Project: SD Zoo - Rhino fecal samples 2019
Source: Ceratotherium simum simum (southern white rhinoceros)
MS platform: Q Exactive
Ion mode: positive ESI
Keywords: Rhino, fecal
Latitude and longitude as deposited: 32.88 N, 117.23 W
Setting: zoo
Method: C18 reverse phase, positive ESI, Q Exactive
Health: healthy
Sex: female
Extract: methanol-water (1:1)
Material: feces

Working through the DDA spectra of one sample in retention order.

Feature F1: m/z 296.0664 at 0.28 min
[296.0670,234] = precursor / [272.9536,34] / [244.9571,23] / [236.9929,287] = C5H11KO6P+ (piece *CCOP(=O)([O-])OCC(O)CO) / [212.8519,101] / [198.8761,144] / [176.8944,70] / [104.1071,1000] = C5H14NO+ choline / [86.0966,157] = C5H12N+.
Result: Glycero-3-phosphocholine, C[N+](C)(C)CCOP(=O)([O-])OCC(O)CO; C8H20NO6P, [M+K]+. No standard was run.
Chance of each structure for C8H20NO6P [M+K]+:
  Glycero-3-phosphocholine, C[N+](C)(C)CCOP(=O)([O-])OCC(O)CO: 91%
  not listed: 9%

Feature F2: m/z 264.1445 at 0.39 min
[264.1433,187] = precursor / [246.1342,727] = C11H20NO5+ (loss of H2O) / [228.1236,537] = C11H18NO4+ (loss of 2 H2O) / [218.1388,255] = C10H20NO4+ (loss of CH2O2) / [200.1282,1000] = C10H18NO3+ (loss of CH2O2 + H2O) / [182.1178,191] = C10H16NO2+ (loss of CH6O4) / [166.0726,686] / [131.0578,144] / [101.0597,100] = C5H9O2+ / [86.0966,268] = C5H12N+.
Result: Likely formula C11H21NO6 ([M+H]+, ion C11H22NO6+).
Chance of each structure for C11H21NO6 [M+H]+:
  CC(C)CC(NCC(=O)C(O)C(O)CO)C(=O)O: 19%
  CC(C)CC(NCC1(O)OCC(O)C1O)C(=O)O (in silico): 6%
  not listed: 75%

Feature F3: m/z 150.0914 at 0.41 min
[150.0914,1000] = precursor / [128.0195,13] / [126.0550,11] / [122.0601,82] = C7H8NO+ (loss of C2H4) / [122.0192,27] / [121.0650,9] = C8H9O+ (loss of CH3N) / [106.0653,32] = C7H8N+ (loss of C2H4O) / [99.0034,10] / [94.0653,105] = C6H8N+ (loss of C3H4O) / [67.0547,24] = C5H7+ (loss of C4H5NO).
Result: Ion formula C9H12NO+; adduct and structure open.

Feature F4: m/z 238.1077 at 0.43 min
[238.1071,1000] = precursor / [220.0971,222] = C12H14NO3+ (loss of H2O) / [192.1025,110] = C11H14NO2+ (loss of CH2O2) / [152.0704,284] = C8H10NO2+ (loss of C4H6O2) / [138.0913,200] = C8H12NO+ / [138.0551,654] = C7H8NO2+ / [101.0597,472] = C5H9O2+ / [87.0442,154] = C4H7O2+ / [83.0493,120] = C5H7O+ / [55.0549,233] = C4H7+.
Result: Ion formula C12H16NO4+; adduct and structure open.

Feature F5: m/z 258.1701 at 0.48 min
[258.1702,1000] = precursor / [240.1593,95] = C13H22NO3+ (loss of H2O) / [200.1285,90] = C10H18NO3+ (loss of C3H6O) / [174.1128,302] = C8H16NO3+ (loss of C5H8O) / [156.1021,119] = C8H14NO2+ / [128.1069,76] = C7H14NO+ / [116.0704,75] = C5H10NO2+ / [101.0598,145] = C5H9O2+ / [100.0757,190] = C5H10NO+ / [57.0339,72] = C3H5O+.
Result: Ion formula C13H24NO4+; adduct and structure open.

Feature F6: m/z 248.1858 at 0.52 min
[248.1860,1000] = precursor / [231.0765,137] / [230.1758,211] = C12H24NO3+ (loss of H2O) / [212.1648,84] = C12H22NO2+ (loss of 2 H2O) / [188.1282,64] = C9H18NO3+ (loss of C3H8O) / [174.1125,94] = C8H16NO3+ (loss of C4H10O) / [118.0864,135] = C5H12NO2+ / [101.0598,187] = C5H9O2+ / [100.0757,78] = C5H10NO+ / [95.0857,112] = C7H11+.
Result: Ion formula C12H26NO4+; adduct and structure open.

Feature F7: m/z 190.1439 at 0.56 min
[190.1440,1000] = precursor / [172.9522,339] / [172.1335,637] = C9H18NO2+ (loss of H2O) / [148.1334,339] = C7H18NO2+ (loss of C2H2O) / [137.0965,225] = C9H13O+ (loss of 2 H2O + NH3) / [132.1019,170] = C6H14NO2+ (loss of C3H6O) / [109.1012,289] = C8H13+ (loss of CH7NO3) / [100.0760,173] = C5H10NO+ (loss of C4H10O2) / [95.0856,172] = C7H11+ (loss of C2H9NO3) / [86.0967,333] = C5H12N+.
Result: Ion formula C9H20NO3+; adduct and structure open.

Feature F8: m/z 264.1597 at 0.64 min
[264.1600,1000] = precursor / [247.1076,83] / [240.8748,61] / [164.1069,272] = C10H14NO+ / [146.0964,74] = C10H12N+ / [129.8264,59] / [128.0708,521] = C6H10NO2+ / [101.0593,145] = C5H9O2+ / [100.0758,103] = C5H10NO+ / [75.0884,68].
Result: Ion formula C15H22NO3+; adduct and structure open.

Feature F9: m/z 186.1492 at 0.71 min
[186.1490,1000] = precursor / [145.1335,92] / [140.1435,749] = C9H18N+ (loss of CH2O2) / [140.0706,89] / [103.9148,48] / [101.0596,55] = C5H9O2+ (loss of C5H11N) / [86.0968,78] = C5H12N+ / [84.0812,112] = C5H10N+ / [70.0654,47] = C4H8N+ / [56.9655,55].
Result: Likely formula C10H19NO2 ([M+H]+, ion C10H20NO2+).

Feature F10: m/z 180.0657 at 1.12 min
[180.0656,234] = precursor / [156.9751,41] / [152.1077,42] / [152.0709,604] = C8H10NO2+ (loss of CO) / [137.0961,49] / [134.0602,411] = C8H8NO+ (loss of CH2O2) / [108.0445,1000] = C6H6NO+ (loss of C3H4O2) / [106.0653,218] = C7H8N+ (loss of C2H2O3) / [80.0498,101] = C5H6N+ / [79.0539,41] = C6H7+.
Result: Ion formula C9H10NO3+; adduct and structure open.
Chance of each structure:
  2-[2-formyl-5-(hydroxymethyl)pyrrol-1-yl]propanoic acid, CC(C(=O)O)n1c(C=O)ccc1CO as [M+H-H2O]+ (in silico): 17%
  CC1C(=O)OCc2ccc(C=O)n21 as [M+H]+: 4%
  not listed: 79%

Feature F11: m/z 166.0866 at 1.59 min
[166.0867,788] = precursor / [142.9780,57] / [142.9672,203] / [139.0759,107] = C8H11O2+ (loss of HCN) / [138.0916,1000] = C8H12NO+ (loss of CO) / [110.0966,54] = C7H12N+ (loss of C2O2) / [107.0495,51] = C7H7O+ (loss of C2H5NO) / [102.9704,121] / [95.0858,142] = C7H11+ (loss of C2HNO2) / [84.9600,415].
Result: Ion formula C9H12NO2+; adduct and structure open.

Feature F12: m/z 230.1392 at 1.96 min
[230.1393,143] = precursor / [141.1782,76] / [120.0404,71] / [118.0863,189] = C5H12NO2+ / [113.0598,1000] = C6H9O2+ / [101.0601,77] = C5H9O2+ / [100.0758,692] = C5H10NO+ / [96.0417,73] / [95.0493,92] = C6H7O+ / [84.9600,115].
Result: Likely formula C11H19NO4 ([M+H]+, ion C11H20NO4+).
Chance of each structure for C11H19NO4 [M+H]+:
  3-methyl-2-(5-oxohexanoylamino)butanoic acid, CC(=O)CCCC(=O)NC(C(=O)O)C(C)C: 7%
  CC(=CC(=O)NCCCCC(=O)O)CCO (in silico): 3%
  not listed: 90%

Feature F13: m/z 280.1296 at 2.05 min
[280.1296,1000] = precursor / [236.1396,210] = C12H18N3O2+ (loss of CO2) / [167.0807,46] / [165.0662,536] = C8H9N2O2+ / [154.0866,61] = C8H12NO2+ / [152.0706,63] = C8H10NO2+ / [150.0552,90] = C8H8NO2+ / [149.0715,134] = C8H9N2O+ / [119.0607,58] = C7H7N2+ / [83.0606,133] = C4H7N2+.
Result: Formula C13H17N3O4 ([M+H]+), rings plus double bonds: 7. No structure assigned.

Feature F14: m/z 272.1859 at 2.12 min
[272.1869,1000] = precursor / [262.0235,69] / [209.1959,64] / [198.1488,62] = C11H20NO2+ (loss of C3H6O2) / [140.1436,117] = C9H18N+ / [123.1171,360] = C9H15+ / [115.0393,98] = C5H7O3+ / [84.0811,92] = C5H10N+ / [81.0703,77] = C6H9+ / [58.0657,895] = C3H8N+.
Result: Likely formula C14H25NO4 ([M+H]+, ion C14H26NO4+).
Chance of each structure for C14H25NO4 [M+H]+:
  COC(=O)CCC(=O)OC1CC(C)(C)NC(C)(C)C1: 25%
  CC1(C)CC(OC(=O)CCCC(=O)O)CC(C)(C)N1: 23%
  CC(CC(=O)OC1CC(C)(C)NC(C)(C)C1)C(=O)O: 4%
  not listed: 48%

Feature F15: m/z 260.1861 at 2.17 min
[260.1864,1000] = precursor / [224.1647,173] = C13H22NO2+ (loss of 2 H2O) / [198.0758,97] / [160.1336,78] = C8H18NO2+ / [146.0447,132] = C5H8NO4+ / [142.1227,94] = C8H16NO+ / [112.0760,100] = C6H10NO+ / [101.0600,228] = C5H9O2+ / [84.0809,73] = C5H10N+ / [55.0549,81] = C4H7+.
Result: Ion formula C13H26NO4+; adduct and structure open. Likely class: Fatty Acyls.

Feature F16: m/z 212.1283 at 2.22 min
[212.1284,347] = precursor / [194.1176,522] = C11H16NO2+ (loss of H2O) / [166.1229,305] = C10H16NO+ (loss of CH2O2) / [138.0913,42] = C8H12NO+ (loss of C3H6O2) / [112.0758,1000] = C6H10NO+ / [101.0598,212] = C5H9O2+ / [100.0759,59] = C5H10NO+ / [84.9599,76] / [83.0493,60] = C5H7O+ / [55.0548,124] = C4H7+.
Result: Ion formula C11H18NO3+; adduct and structure open.

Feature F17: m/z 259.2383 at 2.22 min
[259.2381,1000] = precursor / [241.2271,297] = C14H29N2O+ (loss of H2O) / [198.0775,81] / [170.1543,106] = C10H20NO+ (loss of C4H11NO) / [158.1545,75] = C9H20NO+ / [140.1433,318] = C9H18N+ / [98.0962,75] = C6H12N+ / [86.0966,200] = C5H12N+ / [84.0808,95] = C5H10N+ / [72.0811,86] = C4H10N+.
Result: Likely formula C14H30N2O2 ([M+H]+, ion C14H31N2O2+).

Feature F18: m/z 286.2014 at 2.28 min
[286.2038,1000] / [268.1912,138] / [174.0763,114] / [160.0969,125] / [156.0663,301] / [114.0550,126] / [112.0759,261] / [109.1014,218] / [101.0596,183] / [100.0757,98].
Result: Unassigned.

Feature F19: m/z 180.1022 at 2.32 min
[180.1020,433] = precursor / [163.0389,99] / [152.1071,1000] = C9H14NO+ (loss of CO) / [140.0678,74] / [136.0758,349] = C8H10NO+ (loss of C2H4O) / [123.0415,79] / [119.0857,103] = C9H11+ (loss of CH3NO2) / [101.0599,173] = C5H9O2+ (loss of C5H5N) / [80.0497,346] = C5H6N+ / [55.0548,118] = C4H7+.
Result: Ion formula C10H14NO2+; adduct and structure open.

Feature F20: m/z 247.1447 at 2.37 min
[247.1449,1000] = precursor / [229.1335,203] = C14H17N2O+ (loss of H2O) / [216.2346,35] / [186.1486,66] / [154.0241,38] / [147.0918,142] = C9H11N2+ / [130.0654,120] = C9H8N+ / [101.0596,43] = C5H9O2+ / [60.9313,27] / [55.0549,35] = C4H7+.
Result: Ion formula C14H19N2O2+; adduct and structure open.

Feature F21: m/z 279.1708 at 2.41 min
[279.1708,147] = precursor / [233.1654,61] = C14H21N2O+ (loss of CH2O2) / [131.0494,34] / [120.0809,1000] = C8H10N+ / [86.0966,71] = C5H12N+ / [70.0655,239] = C4H8N+.
Result: Likely formula C15H22N2O3 ([M+H]+, ion C15H23N2O3+).

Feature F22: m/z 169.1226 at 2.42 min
[151.1116,269] = C10H15O+ (loss of H2O) / [133.1011,288] = C10H13+ (loss of 2 H2O) / [125.0311,421] / [123.0806,441] = C8H11O+ (loss of C2H6O) / [111.0439,217] = C6H7O2+ (loss of C4H10) / [109.0650,1000] = C7H9O+ (loss of C3H8O) / [85.0649,436] = C5H9O+ (loss of C5H8O) / [81.0701,518] = C6H9+ (loss of C4H8O2) / [71.0496,266] = C4H7O+ (loss of C6H10O) / [67.0546,249] = C5H7+.
Result: Ion formula C10H17O2+; adduct and structure open.

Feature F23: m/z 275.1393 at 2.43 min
[275.1387,247] = precursor / [257.1288,408] = C15H17N2O2+ (loss of H2O) / [160.0606,154] / [142.0500,106] = C6H8NO3+ / [140.0706,898] = C7H10NO2+ / [130.0865,693] = C6H12NO2+ / [114.0552,192] = C5H8NO2+ / [112.0758,1000] = C6H10NO+ / [101.0599,124] = C5H9O2+ / [84.0810,489] = C5H10N+.
Result: Likely formula C15H18N2O3 ([M+H]+, ion C15H19N2O3+).
Chance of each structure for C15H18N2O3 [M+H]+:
  O=C(O)CCCCNCC(=O)c1c[nH]c2ccccc12 (in silico): 10%
  not listed: 90%

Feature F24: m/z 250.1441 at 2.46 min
[250.1439,751] = precursor / [233.1179,224] = C14H17O3+ (loss of NH3) / [215.1069,301] = C14H15O2+ (loss of H2O + NH3) / [187.1119,68] = C13H15O+ (loss of CH5NO2) / [174.1003,52] / [173.0963,1000] = C12H13O+ (loss of C2H7NO2) / [165.0549,45] = C9H9O3+ (loss of C5H11N) / [150.1277,134] = C10H16N+ / [150.0911,55] = C9H12NO+ / [101.0597,56] = C5H9O2+.
Result: Ion formula C14H20NO3+; adduct and structure open.

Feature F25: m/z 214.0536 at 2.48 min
[204.9345,47] / [176.9387,88] / [172.0428,817] = C7H10NO2S+ (loss of C2H2O) / [158.9272,35] / [154.0322,1000] = C7H8NOS+ (loss of C2H4O2) / [150.1278,32] / [138.0912,46] = C8H12NO+ (loss of CO2S) / [124.0759,80] = C7H10NO+ (loss of C2H2O2S) / [112.0215,145] = C5H6NS+ / [84.9600,73].
Result: Likely formula C9H11NO3S ([M+H]+, ion C9H12NO3S+).

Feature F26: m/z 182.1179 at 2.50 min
[182.1178,618] = precursor / [155.1259,55] / [154.1228,1000] = C9H16NO+ (loss of CO) / [138.0915,506] = C8H12NO+ (loss of C2H4O) / [126.0916,63] = C7H12NO+ (loss of C3H4O) / [121.1015,80] = C9H13+ (loss of CH3NO2) / [113.9637,61] / [112.0758,998] = C6H10NO+ (loss of C4H6O) / [100.0756,190] = C5H10NO+ (loss of C5H6O) / [84.0810,211] = C5H10N+ (loss of C5H6O2).
Result: Ion formula C10H16NO2+; adduct and structure open.
Chance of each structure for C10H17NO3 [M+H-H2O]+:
  5-(2-oxopiperidin-1-yl)pentanoic acid, O=C(O)CCCCN1CCCCC1=O: 44%
  not listed: 56%

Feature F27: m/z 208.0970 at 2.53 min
[208.0969,224] = precursor / [180.1018,537] = C10H14NO2+ (loss of CO) / [163.1482,407] / [161.0602,233] = C10H9O2+ (loss of CH5NO) / [150.0914,248] = C9H12NO+ (loss of C2H2O2) / [122.0601,439] = C7H8NO+ (loss of C4H6O2) / [120.0809,492] = C8H10N+ (loss of C3H4O3) / [108.0445,1000] = C6H6NO+ / [101.0599,706] = C5H9O2+ / [55.0548,542] = C4H7+.
Result: Ion formula C11H14NO3+; adduct and structure open.
Chance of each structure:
  5-[2-formyl-5-(hydroxymethyl)pyrrol-1-yl]pentanoic acid, O=Cc1ccc(CO)n1CCCCC(=O)O as [M+H-H2O]+ (in silico): 6%
  CC(C)C1C(=O)OCc2ccc(C=O)n21 as [M+H]+: 6%
  CC(CC(=O)O)Cn1c(C=O)ccc1CO as [M+H-H2O]+ (in silico): 3%
  not listed: 85%

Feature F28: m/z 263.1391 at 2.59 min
[263.1393,697] = precursor / [245.1289,99] = C14H17N2O2+ (loss of H2O) / [146.0618,61] / [136.1122,67] = C9H14N+ / [109.9764,53] / [108.0444,243] = C6H6NO+ / [106.0289,1000] = C6H4NO+ / [91.9747,51].
Result: Ion formula C14H19N2O3+; adduct and structure open.

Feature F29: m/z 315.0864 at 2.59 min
[315.0871,117] = precursor / [287.0922,1000] = C16H15O5+ (loss of CO) / [269.0814,332] = C16H13O4+ (loss of CH2O2) / [242.0892,108] / [241.0859,594] = C15H13O3+ (loss of C2H2O3) / [213.0544,88] = C13H9O3+ / [123.0440,135] = C7H7O2+ / [108.0524,102] / [107.0494,131] = C7H7O+ / [102.0920,98].
Result: Ion formula C17H15O6+; adduct and structure open.

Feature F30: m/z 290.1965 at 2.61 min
[290.1971,1000] = precursor / [272.1860,197] = C14H26NO4+ (loss of H2O) / [236.1650,87] = C14H22NO2+ (loss of 3 H2O) / [230.1755,695] = C12H24NO3+ (loss of C2H4O2) / [212.1648,347] = C12H22NO2+ (loss of C2H6O3) / [188.0917,104] = C8H14NO4+ / [152.0709,155] = C8H10NO2+ / [126.0913,91] = C7H12NO+ / [101.0599,165] = C5H9O2+ / [100.0757,197] = C5H10NO+.
Result: Likely formula C14H27NO5 ([M+H]+, ion C14H28NO5+).
